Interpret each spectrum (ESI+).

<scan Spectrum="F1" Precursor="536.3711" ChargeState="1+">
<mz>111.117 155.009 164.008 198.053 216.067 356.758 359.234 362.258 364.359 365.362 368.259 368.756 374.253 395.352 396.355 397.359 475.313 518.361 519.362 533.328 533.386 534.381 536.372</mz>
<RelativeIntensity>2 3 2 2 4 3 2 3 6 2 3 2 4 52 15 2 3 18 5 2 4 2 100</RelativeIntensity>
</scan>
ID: lysophosphatidylethanolamine; LPE 22:1; C27H54NO7P; [M+H]+. Elutes at 9.4 min.
Annotated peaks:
  364.359 C24H46NO+ (loss of C3H9O6P)
  395.352 C25H47O3+ (loss of C2H8NO4P)
  518.361 C27H53NO6P+ (loss of H2O)
  536.372 precursor

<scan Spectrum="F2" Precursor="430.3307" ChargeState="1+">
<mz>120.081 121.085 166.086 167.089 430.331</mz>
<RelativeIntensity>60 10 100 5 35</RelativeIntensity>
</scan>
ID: C27H44NO3+; most likely C27H43NO3 as [M+H]+. No structure assigned. Class: Carboxylic acids and derivatives. Elutes at 10.4 min.
Annotated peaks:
  120.081 C8H10N+
  166.086 C9H12NO2+

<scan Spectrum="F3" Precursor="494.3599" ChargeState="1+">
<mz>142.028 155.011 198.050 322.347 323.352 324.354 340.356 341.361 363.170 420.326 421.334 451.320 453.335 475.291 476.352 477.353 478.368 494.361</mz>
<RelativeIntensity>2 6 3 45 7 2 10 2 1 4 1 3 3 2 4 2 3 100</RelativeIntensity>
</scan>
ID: Level 3: C25H52NO6P | [M+H]+ | LPE O-20:1 or isomer. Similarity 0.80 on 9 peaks. Elutes at 9.6 min.
Annotated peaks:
  155.011 C3H8O5P+
  322.347 C22H44N+ (loss of C3H9O6P)
  340.356 C22H46NO+ (loss of C3H7O5P)
  420.326 C22H47NO4P+ (loss of C3H6O2)
  476.352 C25H51NO5P+ (loss of H2O)
  494.361 precursor

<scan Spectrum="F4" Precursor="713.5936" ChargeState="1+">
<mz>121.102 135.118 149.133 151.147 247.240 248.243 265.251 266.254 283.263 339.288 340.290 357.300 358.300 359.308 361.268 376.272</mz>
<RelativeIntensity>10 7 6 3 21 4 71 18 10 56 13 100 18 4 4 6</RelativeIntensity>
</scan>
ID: Ion formula C42H81O8+; adduct and structure open. Class: Glycerolipids. Another ion of the same compound would help confirm this. Elutes at 9.8 min.
Annotated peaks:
  121.102 C9H13+
  135.118 C10H15+
  149.133 C11H17+
  283.263 C18H35O2+
  339.288 C21H39O3+
  357.300 C21H41O4+

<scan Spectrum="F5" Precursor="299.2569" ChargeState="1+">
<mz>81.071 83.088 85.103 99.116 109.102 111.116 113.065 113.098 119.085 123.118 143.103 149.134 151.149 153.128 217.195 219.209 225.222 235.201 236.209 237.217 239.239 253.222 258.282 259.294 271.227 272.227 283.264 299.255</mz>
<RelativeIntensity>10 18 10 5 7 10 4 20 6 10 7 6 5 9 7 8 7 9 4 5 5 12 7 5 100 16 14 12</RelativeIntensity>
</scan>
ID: Ion formula C18H35O3+; adduct and structure open. Elutes at 9.6 min.
Annotated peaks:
  111.116 C8H15+ (loss of C10H20O3)
  119.085 C9H11+ (loss of C9H24O3)
  123.118 C9H15+ (loss of C9H20O3)
  151.149 C11H19+ (loss of C7H16O3)
  153.128 C10H17O+ (loss of C8H18O2)
  217.195 C16H25+ (loss of C2H10O3)
  225.222 C15H29O+ (loss of C3H6O2)
  271.227 C16H31O3+ (loss of C2H4)
Candidates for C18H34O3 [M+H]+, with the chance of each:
  12-Oxooctadecanoic acid, CCCCCCC(=O)CCCCCCCCCCC(=O)O, p=25%
  10-Oxooctadecanoic acid, CCCCCCCCC(=O)CCCCCCCCC(=O)O, p=5%
  13-oxo-octadecanoic acid, CCCCCC(=O)CCCCCCCCCCCC(=O)O, p=4%
  none of these, p=66%

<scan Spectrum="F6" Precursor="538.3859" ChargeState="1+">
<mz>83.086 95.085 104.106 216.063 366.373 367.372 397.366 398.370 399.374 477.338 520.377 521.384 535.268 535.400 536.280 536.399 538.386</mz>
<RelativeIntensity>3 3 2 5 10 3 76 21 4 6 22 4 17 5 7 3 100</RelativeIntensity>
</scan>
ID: Fragments are those of a lysophosphatidylethanolamine. Mass fits LPE 22:0, C27H56NO7P, as [M+H]+. Elutes at 10.2 min.
Annotated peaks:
  216.063 C5H15NO6P+
  366.373 C24H48NO+ (loss of C3H9O6P)
  397.366 C25H49O3+ (loss of C2H8NO4P)
  520.377 C27H55NO6P+ (loss of H2O)
  538.386 precursor

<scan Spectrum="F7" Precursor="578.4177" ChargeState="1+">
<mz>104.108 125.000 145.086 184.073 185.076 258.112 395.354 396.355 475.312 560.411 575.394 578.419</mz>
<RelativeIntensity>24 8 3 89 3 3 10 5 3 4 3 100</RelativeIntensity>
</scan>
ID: Lipid: LPC 22:1 (C30H60NO7P, [M+H]+). Elutes at 9.5 min.
Annotated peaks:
  125.000 C2H6O4P+
  184.073 C5H15NO4P+
  395.354 C25H47O3+ (loss of C5H14NO4P)
  560.411 C30H59NO6P+ (loss of H2O)

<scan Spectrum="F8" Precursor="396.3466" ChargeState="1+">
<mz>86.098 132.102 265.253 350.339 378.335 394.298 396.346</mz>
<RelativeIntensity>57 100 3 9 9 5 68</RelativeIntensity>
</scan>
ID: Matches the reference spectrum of FA 18:1 amide of leucine: C24H45NO3, ion [M+H]+. The chain is known only by its carbons and double bonds. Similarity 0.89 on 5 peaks. Elutes at 10.4 min.
Annotated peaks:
  132.102 C6H14NO2+
  396.346 precursor

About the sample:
Organism: Mus musculus
Instrument: maXis
Material: feces
Treatment: high-fat diet
Time: 5 months
Strain: FVB
Method: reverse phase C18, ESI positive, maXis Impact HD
Health: NASH driven HCC, TGFbrko
Extract: ethanol-water (9:1)
Antibiotics: none
Data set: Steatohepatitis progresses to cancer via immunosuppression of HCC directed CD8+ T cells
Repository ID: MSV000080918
